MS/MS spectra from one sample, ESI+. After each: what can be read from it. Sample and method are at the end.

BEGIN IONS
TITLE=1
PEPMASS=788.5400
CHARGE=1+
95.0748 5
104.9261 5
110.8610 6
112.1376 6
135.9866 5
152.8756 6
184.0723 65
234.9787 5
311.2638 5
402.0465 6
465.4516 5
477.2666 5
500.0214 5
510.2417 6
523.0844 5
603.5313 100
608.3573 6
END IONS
Level 3: PS 36:2 | C42H78NO10P | [M+H]+. Observed at 6.3 min.
Peak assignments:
135.9866 C2H2NO6+
510.2417 C22H41NO10P+
603.5313 C39H71O4+

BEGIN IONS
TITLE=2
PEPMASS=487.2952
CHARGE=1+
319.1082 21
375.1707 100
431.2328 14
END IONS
Likely formula C29H43O4P ([M+H]+, ion C29H44O4P+). Class: Organic phosphoric acids and derivatives. (p = 0.94). Observed at 8.4 min.
Peak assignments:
319.1082 C17H20O4P+
375.1707 C21H28O4P+
431.2328 C25H36O4P+ (loss of C4H8)
Structure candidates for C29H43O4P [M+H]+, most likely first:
CC(C)(C)c1cc2c(c(C(C)(C)C)c1)OP(=O)(O)Oc1c(cc(C(C)(C)C)cc1C(C)(C)C)C2 (45%)
CC(C)(C)c1ccc2c(C(C)(C)C)c1Cc1c(C(C)(C)C)ccc(c1C(C)(C)C)OP(=O)(O)O2 (4%)
COP1(=O)Oc2c(cc(C(C)(C)C)cc2C(C)(C)C)-c2cc(C(C)(C)C)cc(C(C)(C)C)c2O1 (4%)
CC(C)(C)c1cc2c(c(C(C)(C)C)c1)Cc1c(cc(C(C)(C)C)cc1C(C)(C)C)OP(=O)(O)O2 (4%)
other (43%)

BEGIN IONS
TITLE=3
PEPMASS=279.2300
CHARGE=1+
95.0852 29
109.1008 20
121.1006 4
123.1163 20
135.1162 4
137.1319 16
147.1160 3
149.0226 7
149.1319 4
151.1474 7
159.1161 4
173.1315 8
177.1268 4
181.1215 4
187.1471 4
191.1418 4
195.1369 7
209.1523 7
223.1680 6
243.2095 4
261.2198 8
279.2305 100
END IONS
The ion is C18H31O2+. (p = 1.00). Observed at 9.0 min.
Peak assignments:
95.0852 C7H11+
109.1008 C8H13+
121.1006 C9H13+
123.1163 C9H15+
135.1162 C10H15+
137.1319 C10H17+
147.1160 C11H15+
149.1319 C11H17+
151.1474 C11H19+
177.1268 C12H17O+
181.1215 C11H17O2+ (loss of C7H14)
191.1418 C13H19O+ (loss of C5H12O)
195.1369 C12H19O2+ (loss of C6H12)
209.1523 C13H21O2+ (loss of C5H10)
223.1680 C14H23O2+ (loss of C4H8)
243.2095 C18H27+ (loss of 2 H2O)
261.2198 C18H29O+ (loss of H2O)
279.2305 precursor

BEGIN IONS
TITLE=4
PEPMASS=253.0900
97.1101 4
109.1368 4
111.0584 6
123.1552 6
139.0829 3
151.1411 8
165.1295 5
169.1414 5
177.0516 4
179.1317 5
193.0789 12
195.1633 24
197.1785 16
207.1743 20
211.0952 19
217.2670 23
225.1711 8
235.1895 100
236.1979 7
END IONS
No confident match or formula. Observed at 10.8 min.

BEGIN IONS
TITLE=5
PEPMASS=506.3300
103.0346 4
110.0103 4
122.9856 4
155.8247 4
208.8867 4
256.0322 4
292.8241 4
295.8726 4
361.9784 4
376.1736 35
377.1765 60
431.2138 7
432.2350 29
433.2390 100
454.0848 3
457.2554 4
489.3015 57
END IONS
No annotation. Observed at 11.8 min.

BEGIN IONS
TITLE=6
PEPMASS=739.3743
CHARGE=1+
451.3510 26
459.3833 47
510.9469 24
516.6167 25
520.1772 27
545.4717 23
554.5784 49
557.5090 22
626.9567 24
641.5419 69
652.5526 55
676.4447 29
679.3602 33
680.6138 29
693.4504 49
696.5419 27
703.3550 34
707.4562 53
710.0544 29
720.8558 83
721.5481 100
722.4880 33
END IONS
Not annotated. Observed at 12.2 min.

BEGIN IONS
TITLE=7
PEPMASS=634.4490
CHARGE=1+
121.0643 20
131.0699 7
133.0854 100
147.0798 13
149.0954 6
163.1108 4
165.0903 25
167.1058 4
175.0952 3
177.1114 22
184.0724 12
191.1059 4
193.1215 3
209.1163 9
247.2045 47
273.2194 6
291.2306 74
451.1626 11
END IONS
Nonoxynol-9, CCCCCCCCCc1ccc(OCCOCCOCCOCCOCCOCCOCCOCCOCCO)cc1 or a close isomer (C33H60O10, [M+NH4]+). (p = 0.96). Observed at 13.1 min.
Peak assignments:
121.0643 C8H9O+
131.0699 C6H11O3+
133.0854 C6H13O3+
147.0798 C10H11O+
149.0954 C10H13O+
165.0903 C10H13O2+
177.1114 C8H17O4+
184.0724 C9H12O4+•
209.1163 C12H17O3+
247.2045 C17H27O+
273.2194 C19H29O+
291.2306 C19H31O2+
Structure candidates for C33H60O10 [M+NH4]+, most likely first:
Nonoxynol-9, CCCCCCCCCc1ccc(OCCOCCOCCOCCOCCOCCOCCOCCOCCO)cc1 (26%)
CCC(C)CCC(CC)c1ccc(OCCOCCOCCOCCOCCOCCOCCOCCOCCO)cc1 (7%)
CCC(C)CC(C)(CC)c1ccc(OCCOCCOCCOCCOCCOCCOCCOCCOCCO)cc1 (6%)
CCCCCCC(C)(C)c1ccc(OCCOCCOCCOCCOCCOCCOCCOCCOCCO)cc1 (5%)
other (56%)

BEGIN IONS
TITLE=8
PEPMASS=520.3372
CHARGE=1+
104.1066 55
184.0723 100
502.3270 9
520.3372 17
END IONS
[M+H]+ of LPC 18:2, C26H50NO7P (rule-based lipid annotation). Observed at 13.4 min.
Peak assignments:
104.1066 C5H14NO+
184.0723 C5H15NO4P+
502.3270 C26H49NO6P+ (loss of H2O)
520.3372 precursor

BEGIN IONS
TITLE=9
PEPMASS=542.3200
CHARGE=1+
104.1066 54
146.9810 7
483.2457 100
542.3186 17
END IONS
Likely formula C26H50NO7P ([M+Na]+, ion C26H50NNaO7P+). (p = 0.98). Observed at 13.4 min.
Peak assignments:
104.1066 C5H14NO+
146.9810 C2H5NaO4P+
483.2457 C23H41NaO7P+ (loss of C3H9N)
542.3186 precursor

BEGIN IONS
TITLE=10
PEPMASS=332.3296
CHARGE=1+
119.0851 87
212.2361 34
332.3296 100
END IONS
The ion is C23H42N+. (p = 1.00). Observed at 13.5 min.
Peak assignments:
119.0851 C9H11+
212.2361 C14H30N+
332.3296 precursor

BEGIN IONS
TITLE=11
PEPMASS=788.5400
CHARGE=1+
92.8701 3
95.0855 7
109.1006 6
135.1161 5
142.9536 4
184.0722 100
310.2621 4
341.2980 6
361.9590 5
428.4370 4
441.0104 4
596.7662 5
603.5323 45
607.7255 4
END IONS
PS 36:2, C42H78NO10P, [M+H]+; phosphatidylserine by its class-specific fragments. Observed at 14.2 min.
Peak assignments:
95.0855 C7H11+
109.1006 C8H13+
135.1161 C10H15+
603.5323 C39H71O4+

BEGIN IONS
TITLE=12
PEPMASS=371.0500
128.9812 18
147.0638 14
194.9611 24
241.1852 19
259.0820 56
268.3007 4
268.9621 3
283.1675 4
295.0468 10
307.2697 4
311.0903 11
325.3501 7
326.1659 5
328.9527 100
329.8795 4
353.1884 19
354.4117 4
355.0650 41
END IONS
Unknown. Observed at 14.6 min.

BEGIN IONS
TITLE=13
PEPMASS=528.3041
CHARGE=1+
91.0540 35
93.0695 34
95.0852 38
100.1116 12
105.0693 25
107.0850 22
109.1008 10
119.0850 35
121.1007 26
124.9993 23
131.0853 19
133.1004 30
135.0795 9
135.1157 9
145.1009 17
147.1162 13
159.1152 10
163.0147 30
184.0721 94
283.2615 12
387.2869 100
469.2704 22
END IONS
The ion is C27H47NO7P+. (p = 1.00). Observed at 14.9 min.
Peak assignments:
91.0540 C7H7+
93.0695 C7H9+
95.0852 C7H11+
100.1116 C6H14N+
105.0693 C8H9+
107.0850 C8H11+
109.1008 C8H13+
119.0850 C9H11+
121.1007 C9H13+
124.9993 C2H6O4P+
131.0853 C10H11+
133.1004 C10H13+
135.0795 C9H11O+
135.1157 C10H15+
145.1009 C11H13+
147.1162 C11H15+
159.1152 C12H15+
163.0147 C5H8O4P+
184.0721 C5H15NO4P+
283.2615 C18H35O2+
387.2869 C25H39O3+
469.2704 C25H42O6P+ (loss of C2H5NO)

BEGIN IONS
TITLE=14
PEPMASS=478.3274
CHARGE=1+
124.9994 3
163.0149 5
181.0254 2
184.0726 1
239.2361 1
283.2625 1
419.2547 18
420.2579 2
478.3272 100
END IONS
The ion is C24H49NO6P+. (p = 0.99). Observed at 16.0 min.
Peak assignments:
124.9994 C2H6O4P+
163.0149 C5H8O4P+
181.0254 C5H10O5P+
184.0726 C5H15NO4P+
239.2361 C16H31O+
419.2547 C21H40O6P+ (loss of C3H9N)
478.3272 precursor

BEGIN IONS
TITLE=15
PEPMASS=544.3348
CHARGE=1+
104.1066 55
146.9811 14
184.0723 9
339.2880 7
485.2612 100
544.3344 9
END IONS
C26H52NO7P, seen as [M+Na]+: LPC 18:1. Observed at 16.7 min.
Peak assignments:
104.1066 C5H14NO+
146.9811 C2H5NaO4P+
339.2880 C21H39O3+
485.2612 C23H43NaO7P+ (loss of C3H9N)
544.3344 precursor

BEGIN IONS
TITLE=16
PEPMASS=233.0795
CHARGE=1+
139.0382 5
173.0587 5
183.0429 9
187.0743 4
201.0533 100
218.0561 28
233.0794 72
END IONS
Likely formula C13H12O4 ([M+H]+, ion C13H13O4+). Class: Phenols. (p = 0.99). Observed at 17.0 min.
Peak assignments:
139.0382 C7H7O3+ (loss of C6H6O)
173.0587 C11H9O2+ (loss of C2H4O2)
183.0429 C12H7O2+ (loss of CH6O2)
187.0743 C12H11O2+ (loss of CH2O2)
201.0533 C12H9O3+ (loss of CH4O)
218.0561 C12H10O4+•
233.0794 precursor

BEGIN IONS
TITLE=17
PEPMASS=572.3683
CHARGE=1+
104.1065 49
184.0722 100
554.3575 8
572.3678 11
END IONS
[M+H]+ of LPC 22:4, C30H54NO7P (rule-based lipid annotation). Observed at 17.1 min.
Peak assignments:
104.1065 C5H14NO+
184.0722 C5H15NO4P+
554.3575 C30H53NO6P+ (loss of H2O)
572.3678 precursor

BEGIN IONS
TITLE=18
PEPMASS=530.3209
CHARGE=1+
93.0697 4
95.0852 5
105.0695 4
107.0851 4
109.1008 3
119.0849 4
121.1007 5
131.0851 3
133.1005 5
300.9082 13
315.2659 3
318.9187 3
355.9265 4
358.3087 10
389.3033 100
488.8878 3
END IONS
[M+H]+ of LPE 22:4, C27H48NO7P (rule-based lipid annotation). Observed at 17.4 min.
Peak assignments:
93.0697 C7H9+
95.0852 C7H11+
121.1007 C9H13+
133.1005 C10H13+
358.3087 C24H40NO+
389.3033 C25H41O3+

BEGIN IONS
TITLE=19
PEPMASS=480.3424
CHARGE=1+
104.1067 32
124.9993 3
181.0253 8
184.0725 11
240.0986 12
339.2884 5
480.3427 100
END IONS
Likely formula C24H50NO6P ([M+H]+, ion C24H51NO6P+). (p = 0.96). Observed at 18.4 min.
Peak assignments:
104.1067 C5H14NO+
124.9993 C2H6O4P+
181.0253 C5H10O5P+
184.0725 C5H15NO4P+
240.0986 C8H19NO5P+
339.2884 C21H39O3+
480.3427 precursor

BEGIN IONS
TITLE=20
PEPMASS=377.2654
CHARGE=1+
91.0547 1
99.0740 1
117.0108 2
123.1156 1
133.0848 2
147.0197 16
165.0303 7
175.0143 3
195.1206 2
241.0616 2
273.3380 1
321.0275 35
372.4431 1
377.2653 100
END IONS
Unassigned. Observed at 18.6 min.

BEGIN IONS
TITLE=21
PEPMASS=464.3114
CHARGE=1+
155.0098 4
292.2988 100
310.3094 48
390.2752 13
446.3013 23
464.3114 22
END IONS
Lipid LPE O-18:2 (C23H46NO6P, [M+H]+); chains and positions are not fixed. (p = 0.95). Observed at 19.2 min.
Peak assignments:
292.2988 C20H38N+
310.3094 C20H40NO+
390.2752 C20H41NO4P+ (loss of C3H6O2)
446.3013 C23H45NO5P+ (loss of H2O)
464.3114 precursor

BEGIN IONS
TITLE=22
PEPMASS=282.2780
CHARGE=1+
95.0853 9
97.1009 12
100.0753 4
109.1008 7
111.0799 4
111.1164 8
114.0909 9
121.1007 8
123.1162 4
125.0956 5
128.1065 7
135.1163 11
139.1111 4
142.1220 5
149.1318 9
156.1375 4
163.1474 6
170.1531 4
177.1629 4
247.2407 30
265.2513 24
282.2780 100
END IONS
[M+H]+ of FA 18:1 amide, C18H35NO; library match, given at the level the spectrum supports. The chain is known only by its carbons and double bonds. Observed at 20.9 min.
Peak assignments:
95.0853 C7H11+
97.1009 C7H13+
100.0753 C5H10NO+
109.1008 C8H13+
111.0799 C7H11O+
111.1164 C8H15+
114.0909 C6H12NO+
121.1007 C9H13+
123.1162 C9H15+
125.0956 C8H13O+
128.1065 C7H14NO+
135.1163 C10H15+
139.1111 C9H15O+
142.1220 C8H16NO+
149.1318 C11H17+
156.1375 C9H18NO+
170.1531 C10H20NO+
247.2407 C18H31+ (loss of H2O + NH3)
265.2513 C18H33O+ (loss of NH3)
282.2780 precursor

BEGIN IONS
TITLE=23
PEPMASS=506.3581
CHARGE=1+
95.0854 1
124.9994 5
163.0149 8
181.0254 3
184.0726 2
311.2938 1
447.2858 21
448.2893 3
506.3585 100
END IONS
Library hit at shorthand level: LPC O-18:2 | C26H52NO6P | [M+H]+. Observed at 21.1 min.
Peak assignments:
124.9994 C2H6O4P+
163.0149 C5H8O4P+
181.0254 C5H10O5P+
184.0726 C5H15NO4P+
447.2858 C23H44O6P+ (loss of C3H9N)
506.3585 precursor

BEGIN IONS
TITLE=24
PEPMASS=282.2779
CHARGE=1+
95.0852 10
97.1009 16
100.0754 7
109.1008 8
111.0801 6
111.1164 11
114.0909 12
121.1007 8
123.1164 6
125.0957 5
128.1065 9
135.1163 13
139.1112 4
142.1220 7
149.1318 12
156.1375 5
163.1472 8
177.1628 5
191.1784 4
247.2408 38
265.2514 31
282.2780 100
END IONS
Lipid FA 18:1 amide (C18H35NO, [M+H]+), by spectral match. Observed at 21.9 min.
Peak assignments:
95.0852 C7H11+
97.1009 C7H13+
100.0754 C5H10NO+
109.1008 C8H13+
111.0801 C7H11O+
111.1164 C8H15+
114.0909 C6H12NO+
121.1007 C9H13+
123.1164 C9H15+
125.0957 C8H13O+
128.1065 C7H14NO+
135.1163 C10H15+
139.1112 C9H15O+
142.1220 C8H16NO+
149.1318 C11H17+
156.1375 C9H18NO+
247.2408 C18H31+ (loss of H2O + NH3)
265.2514 C18H33O+ (loss of NH3)
282.2780 precursor

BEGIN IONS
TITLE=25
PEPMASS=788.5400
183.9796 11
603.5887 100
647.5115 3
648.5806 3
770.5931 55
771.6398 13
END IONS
Not annotated. Observed at 22.8 min.

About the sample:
Species: Mus musculus
MS platform: LTQ Orbitrap Velos
Study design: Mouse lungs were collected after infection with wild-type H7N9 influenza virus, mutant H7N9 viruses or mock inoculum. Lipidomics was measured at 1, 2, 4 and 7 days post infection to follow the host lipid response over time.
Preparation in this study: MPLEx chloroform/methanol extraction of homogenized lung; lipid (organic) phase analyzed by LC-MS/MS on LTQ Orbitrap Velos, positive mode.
Time: 1 days
Material: lung
Method: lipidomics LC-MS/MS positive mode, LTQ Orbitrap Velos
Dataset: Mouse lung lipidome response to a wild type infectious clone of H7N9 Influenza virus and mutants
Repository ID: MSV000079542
